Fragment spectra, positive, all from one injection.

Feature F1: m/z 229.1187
[229.1189, 100] [C10H17N2O4+ precursor]
[84.0811, 37] [C5H10N+]
[118.0867, 33] [C5H12NO2+]
[101.0601, 28] [C5H9O2+]
[111.0445, 20] [C6H7O2+]
[71.0496, 17] [C4H7O+]
[100.0760, 17] [C5H10NO+]
[86.0967, 15] [C5H12N+]
[70.0656, 14] [C4H8N+]
[212.0926, 14] [C10H14NO4+ (loss of NH3)]
[113.0601, 13] [C6H9O2+]
[86.0603, 13] [C4H8NO+]
[183.1137, 12] [C9H15N2O2+ (loss of CH2O2)]
[211.1084, 12] [C10H15N2O3+ (loss of H2O)]
[98.0604, 10] [C5H8NO+]
[113.9642, 9]
[130.0504, 9] [C5H8NO3+ (loss of C5H9NO)]
[194.0821, 7] [C10H12NO3+ (loss of H2O + NH3)]
Which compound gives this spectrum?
Likely formula C10H16N2O4 ([M+H]+, ion C10H17N2O4+). RT = 0.5 min

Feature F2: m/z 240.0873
[140.0348, 100] [C6H6NO3+]
[101.0600, 25] [C5H9O2+]
[111.0444, 15] [C6H7O2+]
[55.0549, 12] [C4H7+]
[240.0873, 11] [C11H14NO5+ precursor]
[223.1446, 8]
[141.0381, 6]
[83.0495, 6] [C5H7O+]
[130.0869, 6]
[224.0912, 4]
[112.0397, 4] [C5H6NO2+]
[212.1037, 4]
[70.0656, 4]
[122.0240, 3]
[141.1029, 3]
[224.1035, 3]
[205.1343, 2]
[194.0820, 2]
Best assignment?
Likely formula C11H13NO5 ([M+H]+, ion C11H14NO5+). Class: Pyridines and derivatives. RT = 0.4 min

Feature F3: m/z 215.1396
[70.0656, 100] [C4H8N+]
[215.1396, 46] [C10H19N2O3+ precursor]
[116.0710, 44] [C5H10NO2+ (loss of C5H9NO)]
[72.0812, 23] [C4H10N+]
[84.0811, 13] [C5H10N+]
[130.0504, 12] [C5H8NO3+ (loss of C5H11N)]
[152.0711, 11] [C8H10NO2+ (loss of C2H9NO)]
[198.1497, 11]
[198.0770, 11]
[129.1027, 10] [C6H13N2O+ (loss of C4H6O2)]
[170.1180, 9] [C9H16NO2+ (loss of CH3NO)]
[98.0967, 8] [C6H12N+]
[170.0817, 8] [C8H12NO3+ (loss of C2H7N)]
[101.0600, 7] [C5H9O2+]
[196.1090, 7]
[180.0662, 7]
[130.0869, 6] [C6H12NO2+ (loss of C4H7NO)]
[84.0447, 5] [C4H6NO+]
Annotation?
Likely formula C10H18N2O3 ([M+H]+, ion C10H19N2O3+). Class: Carboxylic acids and derivatives. RT = 0.4 min.
Candidates for C10H18N2O3 [M+H]+, with the chance of each: H-Pro-Val-OH, CC(C)C(NC(=O)C1CCCN1)C(=O)O 0.15; something else 0.85

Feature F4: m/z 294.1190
[138.0556, 100] [C7H8NO2+]
[126.0555, 26] [C6H8NO2+]
[168.0660, 21] [C8H10NO3+]
[144.0661, 19] [C6H10NO3+]
[186.0768, 18] [C8H12NO4+]
[276.1086, 9] [C11H18NO7+ (loss of H2O)]
[139.0589, 8]
[84.0447, 8] [C4H6NO+]
[98.0603, 6] [C5H8NO+]
[132.1025, 5]
[86.0967, 5]
[96.0446, 4] [C5H6NO+]
[169.0693, 2]
[109.0288, 2] [C6H5O2+]
[248.1499, 2]
[127.0588, 2]
[187.0804, 2]
[81.0338, 2] [C5H5O+]
What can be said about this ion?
[M+H]+, C11H19NO8, CC(=O)NC1C(O)OC(CO)C(O)C1OC(C)C(=O)O, N-Acetylmuramic Acid [level 2]. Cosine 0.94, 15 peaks. RT = 0.4 min

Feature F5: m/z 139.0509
[139.0508, 100] [C6H7N2O2+ precursor]
[121.0401, 68] [C6H5N2O+ (loss of H2O)]
[95.0606, 15] [C5H7N2+ (loss of CO2)]
[93.0450, 8] [C5H5N2+ (loss of CH2O2)]
[123.0557, 6]
[122.0434, 5]
[81.0451, 5]
[96.0446, 4]
[122.0717, 2]
[97.0399, 2] [C4H5N2O+ (loss of C2H2O)]
[68.0499, 1]
[96.0639, 1]
Annotation?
Neutral formula C6H6N2O2 ([M+H]+); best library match Urocanic acid, SMILES O=C(O)C=Cc1c[nH]cn1. Belongs to Azoles. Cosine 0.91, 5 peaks. RT = 0.3 min

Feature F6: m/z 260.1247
[260.1248, 100] [C10H18N3O5+ precursor]
[146.0930, 20] [C5H12N3O2+]
[84.0811, 15] [C5H10N+]
[200.1039, 13] [C8H14N3O3+ (loss of C2H4O2)]
[242.1140, 10] [C10H16N3O4+ (loss of H2O)]
[244.1187, 8]
[213.1241, 5]
[129.1028, 4] [C6H13N2O+]
[87.0443, 4] [C4H7O2+]
[86.0967, 3] [C5H12N+]
[182.0932, 3] [C8H12N3O2+ (loss of C2H6O3)]
[86.0603, 3] [C4H8NO+]
[242.1393, 3]
[130.0505, 2] [C5H8NO3+]
[147.0770, 2] [C5H11N2O3+]
[130.0868, 2] [C6H12NO2+]
[114.0554, 2] [C5H8NO2+]
[147.1133, 2] [C6H15N2O2+]
Which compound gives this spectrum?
The ion is C10H18N3O5+. RT = 0.3 min

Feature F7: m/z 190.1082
[144.1025, 100] [C7H14NO2+ (loss of CH2O2)]
[144.1388, 63]
[172.0973, 54] [C8H14NO3+ (loss of H2O)]
[130.0868, 47] [C6H12NO2+ (loss of C2H4O2)]
[160.0761, 45]
[148.0974, 42] [C6H14NO3+ (loss of C2H2O)]
[102.0917, 40] [C5H12NO+ (loss of C3H4O3)]
[85.0651, 38] [C5H9O+]
[84.0811, 35] [C5H10N+]
[130.0505, 32] [C5H8NO3+ (loss of C3H8O)]
[83.0495, 31] [C5H7O+]
[86.0967, 26] [C5H12N+]
[154.0867, 25] [C8H12NO2+ (loss of 2 H2O)]
[100.0760, 24] [C5H10NO+ (loss of C3H6O3)]
[155.0343, 18]
[190.1080, 17] [C8H16NO4+ precursor]
[72.0812, 17] [C4H10N+]
[88.0760, 16] [C4H10NO+]
Identity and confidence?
The ion is C8H16NO4+. RT = 0.5 min

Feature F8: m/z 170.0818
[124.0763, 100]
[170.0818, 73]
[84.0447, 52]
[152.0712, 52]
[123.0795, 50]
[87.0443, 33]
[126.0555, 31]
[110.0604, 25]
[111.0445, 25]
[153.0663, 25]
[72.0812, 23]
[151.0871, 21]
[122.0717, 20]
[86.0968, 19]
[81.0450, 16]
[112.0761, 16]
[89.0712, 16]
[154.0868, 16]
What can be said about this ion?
Not annotated. RT = 0.5 min

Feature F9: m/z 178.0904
[133.0323, 100] [C5H9O2S+ (loss of C2H7N)]
[178.0905, 26] [C7H16NO2S+ precursor]
[132.0847, 25] [C6H14NS+ (loss of CH2O2)]
[130.0869, 20] [C6H12NO2+ (loss of CH4S)]
[84.0811, 16] [C5H10N+ (loss of C2H6O2S)]
[102.0553, 8] [C4H8NO2+ (loss of C3H8S)]
[87.0266, 7] [C4H7S+ (loss of C3H9NO2)]
[58.0657, 6] [C3H8N+]
[134.0357, 5]
[61.0112, 5] [C2H5S+]
[163.0757, 3]
[135.0281, 2]
[133.0881, 2]
[85.0287, 2]
[87.0443, 2]
[105.0371, 2]
[145.0653, 2]
[80.0499, 1]
Which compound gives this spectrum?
Likely formula C7H15NO2S ([M+H]+, ion C7H16NO2S+). Class: Carboxylic acids and derivatives. RT = 0.4 min.
Candidates for C7H15NO2S [M+H]+, with the chance of each: 2-(dimethylamino)-4-methylsulfanylbutanoic acid, CSCCC(C(=O)O)N(C)C 0.35; 2-(ethylamino)-4-methylsulfanylbutanoic acid, CCNC(CCSC)C(=O)O 0.06; something else 0.59

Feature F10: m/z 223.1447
[223.1446, 100] [C12H19N2O2+ precursor]
[123.0921, 93] [C7H11N2+]
[101.0600, 78] [C5H9O2+]
[55.0548, 40] [C4H7+]
[108.0447, 16] [C6H6NO+]
[83.0495, 13] [C5H7O+]
[178.0869, 11] [C10H12NO2+ (loss of C2H7N)]
[207.1135, 11] [C11H15N2O2+ (loss of CH4)]
[125.0715, 8] [C6H9N2O+ (loss of C6H10O)]
[206.0455, 7]
[206.0932, 7]
[124.0955, 7]
[206.0820, 7]
[59.0497, 6] [C3H7O+]
[124.0762, 5] [C7H10NO+ (loss of C5H9NO)]
[178.0505, 5]
[100.0759, 5] [C5H10NO+]
[102.0634, 4]
Which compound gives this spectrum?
The ion is C12H19N2O2+. RT = 0.4 min

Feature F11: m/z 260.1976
[86.0967, 100] [C5H12N+]
[84.0811, 41] [C5H10N+]
[148.0610, 17]
[260.1975, 10] [C12H26N3O3+ precursor]
[129.1028, 9] [C6H13N2O+]
[130.0505, 6] [C5H8NO3+]
[243.1709, 5] [C12H23N2O3+ (loss of NH3)]
[69.0704, 5] [C5H9+]
[147.1134, 5] [C6H15N2O2+]
[147.0770, 4] [C5H11N2O3+]
[87.1000, 4]
[130.0869, 3]
[85.0844, 3]
[215.1395, 2]
[84.0447, 2]
[72.0813, 2]
[146.0930, 2]
[101.1077, 2]
Identity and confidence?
Likely formula C12H25N3O3 ([M+H]+, ion C12H26N3O3+). Class: Carboxylic acids and derivatives. RT = 0.4 min.
Candidates for C12H25N3O3 [M+H]+, with the chance of each: isoleucyl-lysine, CCC(C)C(N)C(=O)NC(CCCCN)C(=O)O 0.17; leucyllysine, CC(C)CC(N)C(=O)NC(CCCCN)C(=O)O 0.10; H-Lys-Leu-OH, CC(C)CC(NC(=O)C(N)CCCCN)C(=O)O 0.04; Lysyl-Isoleucine, CCC(C)C(NC(=O)C(N)CCCCN)C(=O)O 0.04; something else 0.65

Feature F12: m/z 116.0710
[70.0656, 100] [C4H8N+ (loss of CH2O2)]
[72.0811, 31] [C4H10N+ (loss of CO2)]
[116.0709, 30] [C5H10NO2+ precursor]
[71.0689, 5]
[55.0548, 3]
[101.0600, 2]
What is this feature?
The ion is C5H10NO2+. Class: Carboxylic acids and derivatives. Possibly formed in the source. RT = 0.3 min

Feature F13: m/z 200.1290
[84.0811, 100] [C5H10N+]
[200.1290, 33] [C10H18NO3+ precursor]
[156.0660, 11] [C7H10NO3+ (loss of C3H8)]
[184.0612, 9]
[181.0977, 8]
[128.0711, 7] [C6H10NO2+ (loss of C4H8O)]
[163.0869, 7]
[154.0868, 6] [C8H12NO2+ (loss of C2H6O)]
[70.0656, 6] [C4H8N+]
[86.0967, 6] [C5H12N+]
[127.0508, 6]
[84.0447, 6] [C4H6NO+]
[131.9749, 6]
[85.0845, 5]
[142.0505, 5] [C6H8NO3+ (loss of C4H10)]
[182.0820, 5]
[182.0936, 5]
[144.1024, 4] [C7H14NO2+ (loss of C3H4O)]
Identity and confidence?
The ion is C10H18NO3+. RT = 0.4 min.
Candidates for C10H17NO3 [M+H]+, with the chance of each: 1-(butanoylamino)cyclopentane-1-carboxylic acid, CCCC(=O)NC1(C(=O)O)CCCC1 0.23; something else 0.77

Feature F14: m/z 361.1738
[200.1403, 100] [C9H18N3O2+]
[86.0967, 78] [C5H12N+]
[72.0813, 37] [C4H10N+]
[84.0811, 28] [C5H10N+]
[155.1183, 21] [C8H15N2O+]
[228.1343, 19] [C10H18N3O3+]
[118.0868, 18] [C5H12NO2+]
[183.1135, 16] [C9H15N2O2+]
[129.1028, 16] [C6H13N2O+]
[147.0768, 15] [C5H11N2O3+]
[70.0656, 15] [C4H8N+]
[88.0396, 14] [C3H6NO2+]
[173.1293, 13] [C8H17N2O2+]
[84.0447, 13] [C4H6NO+]
[141.1028, 13] [C7H13N2O+]
[140.0713, 12] [C7H10NO2+]
[201.1242, 12] [C9H17N2O3+]
[361.1742, 11] [C14H25N4O7+ precursor]
Which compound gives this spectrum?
Likely formula C14H24N4O7 ([M+H]+, ion C14H25N4O7+). RT = 0.5 min

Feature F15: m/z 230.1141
[230.1139, 100] [C9H16N3O4+ precursor]
[70.0656, 13] [C4H8N+]
[86.0967, 12] [C5H12N+]
[184.1089, 10] [C8H14N3O2+ (loss of CH2O2)]
[159.0768, 6] [C6H11N2O3+ (loss of C3H5NO)]
[115.0870, 6] [C5H11N2O+]
[81.0338, 5] [C5H5O+]
[212.1035, 4] [C9H14N3O3+ (loss of H2O)]
[138.1032, 4] [C7H12N3+ (loss of C2H4O4)]
[90.0552, 4] [C3H8NO2+]
[72.0812, 4] [C4H10N+]
[98.0603, 3] [C5H8NO+]
[86.0603, 3] [C4H8NO+]
[194.0820, 3]
[211.1084, 3]
[87.0443, 3] [C4H7O2+]
[100.0760, 3] [C5H10NO+]
[116.0711, 3] [C5H10NO2+]
Which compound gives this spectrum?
Likely formula C9H15N3O4 ([M+H]+, ion C9H16N3O4+). RT = 0.4 min

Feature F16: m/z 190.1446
[190.1445, 100] [C9H20NO3+ precursor]
[144.1025, 86] [C7H14NO2+ (loss of C2H6O)]
[86.0967, 41] [C5H12N+]
[130.0505, 31]
[72.0812, 30] [C4H10N+]
[101.0601, 28] [C5H9O2+ (loss of C4H11NO)]
[154.1231, 28] [C9H16NO+ (loss of 2 H2O)]
[144.1389, 26] [C8H18NO+ (loss of CH2O2)]
[172.1337, 23] [C9H18NO2+ (loss of H2O)]
[112.0761, 17] [C6H10NO+ (loss of C3H10O2)]
[88.0396, 14] [C3H6NO2+]
[84.0447, 10] [C4H6NO+]
[55.0548, 10] [C4H7+]
[98.0967, 9] [C6H12N+ (loss of C3H8O3)]
[100.0760, 9] [C5H10NO+ (loss of C4H10O2)]
[90.0916, 8] [C4H12NO+]
[126.1283, 8] [C8H16N+ (loss of CH2O2 + H2O)]
[84.0811, 8] [C5H10N+]
What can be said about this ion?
Likely formula C9H19NO3 ([M+H]+, ion C9H20NO3+). RT = 0.4 min

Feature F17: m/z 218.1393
[218.1393, 100] [C10H20NO4+ precursor]
[101.0600, 40] [C5H9O2+]
[74.0605, 36] [C3H8NO+]
[118.0867, 20] [C5H12NO2+]
[182.1183, 18] [C10H16NO2+ (loss of 2 H2O)]
[114.0554, 15] [C5H8NO2+]
[72.0812, 14] [C4H10N+]
[55.0549, 13] [C4H7+]
[86.0967, 12] [C5H12N+]
[172.0432, 10]
[100.0760, 9] [C5H10NO+]
[154.1232, 8] [C9H16NO+ (loss of CH2O2 + H2O)]
[138.0920, 8] [C8H12NO+ (loss of C2H8O3)]
[173.1291, 7]
[84.0811, 7] [C5H10N+]
[86.0604, 6] [C4H8NO+]
[56.0501, 5] [C3H6N+]
[129.1027, 5]
What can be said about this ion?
The ion is C10H20NO4+. RT = 0.4 min

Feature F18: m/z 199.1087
[199.1086, 100] [C9H15N2O3+ precursor]
[181.0978, 81] [C9H13N2O2+ (loss of H2O)]
[163.0870, 69] [C9H11N2O+ (loss of 2 H2O)]
[84.0811, 59] [C5H10N+]
[153.1028, 21] [C8H13N2O+ (loss of CH2O2)]
[72.0813, 18] [C4H10N+]
[154.0326, 16]
[70.0656, 16] [C4H8N+]
[151.0871, 14] [C8H11N2O+ (loss of CH4O2)]
[182.0820, 13] [C9H12NO3+ (loss of NH3)]
[154.0867, 13] [C8H12NO2+ (loss of CH3NO)]
[182.1014, 11]
[131.9749, 10]
[86.0967, 10] [C5H12N+]
[133.0766, 9] [C8H9N2+ (loss of CH6O3)]
[125.0715, 9] [C6H9N2O+ (loss of C3H6O2)]
[135.0922, 8] [C8H11N2+ (loss of CH2O2 + H2O)]
[164.0904, 8]
Best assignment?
Likely formula C9H14N2O3 ([M+H]+, ion C9H15N2O3+). RT = 0.4 min.
Candidates for C9H14N2O3 [M+H]+, with the chance of each: 2-Methyl-3-(2',3',4'-trihydroxybutyl)pyrazine, Cc1nccnc1CC(O)C(O)CO 0.08; 4-(6-methylpyrazin-2-yl)butane-1,2,3-triol, Cc1cncc(CC(O)C(O)CO)n1 0.04; something else 0.88

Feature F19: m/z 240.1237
[240.1238, 100] [C12H18NO4+ precursor]
[101.0601, 33] [C5H9O2+]
[122.0606, 24] [C7H8NO+]
[140.0713, 20] [C7H10NO2+]
[222.1132, 18] [C12H16NO3+ (loss of H2O)]
[140.0349, 17] [C6H6NO3+]
[136.0764, 16] [C8H10NO+]
[224.0926, 14] [C11H14NO4+ (loss of CH4)]
[223.1447, 13]
[55.0549, 13] [C4H7+]
[108.0448, 13] [C6H6NO+]
[110.0605, 11] [C6H8NO+]
[102.0917, 11] [C5H12NO+]
[182.0820, 10] [C9H12NO3+ (loss of C3H6O)]
[194.1186, 8] [C11H16NO2+ (loss of CH2O2)]
[193.9310, 8]
[223.1083, 7]
[165.0551, 7] [C9H9O3+ (loss of C3H9NO)]
Annotation?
The ion is C12H18NO4+. RT = 0.5 min

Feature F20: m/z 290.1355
[290.1354, 100] [C11H20N3O6+ precursor]
[84.0811, 26] [C5H10N+]
[129.1028, 22] [C6H13N2O+]
[72.0812, 13] [C4H10N+]
[200.1039, 11] [C8H14N3O3+ (loss of C3H6O3)]
[146.0930, 10] [C5H12N3O2+]
[130.0869, 8] [C6H12NO2+]
[272.1252, 6] [C11H18N3O5+ (loss of H2O)]
[204.1030, 5]
[70.0656, 5] [C4H8N+]
[87.0443, 5] [C4H7O2+]
[130.0505, 4] [C5H8NO3+]
[176.1077, 4]
[157.0976, 4] [C7H13N2O2+]
[155.1183, 4] [C8H15N2O+]
[144.0661, 3] [C6H10NO3+]
[273.1439, 3]
[166.1232, 3] [C10H16NO+]
Annotation?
Tentative composition C11H20N3O6+. RT = 0.3 min

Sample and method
Organism: Homo sapiens
MS platform: Q Exactive
Study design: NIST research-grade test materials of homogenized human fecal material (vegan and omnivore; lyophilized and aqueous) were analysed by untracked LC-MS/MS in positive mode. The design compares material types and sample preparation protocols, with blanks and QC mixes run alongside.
This injection: material form: aqueous; material: feces; extract: methanol-water (1:1); treatment: vegan diet; method: Q Exactive, C18 reverse phase, positive mode
Title: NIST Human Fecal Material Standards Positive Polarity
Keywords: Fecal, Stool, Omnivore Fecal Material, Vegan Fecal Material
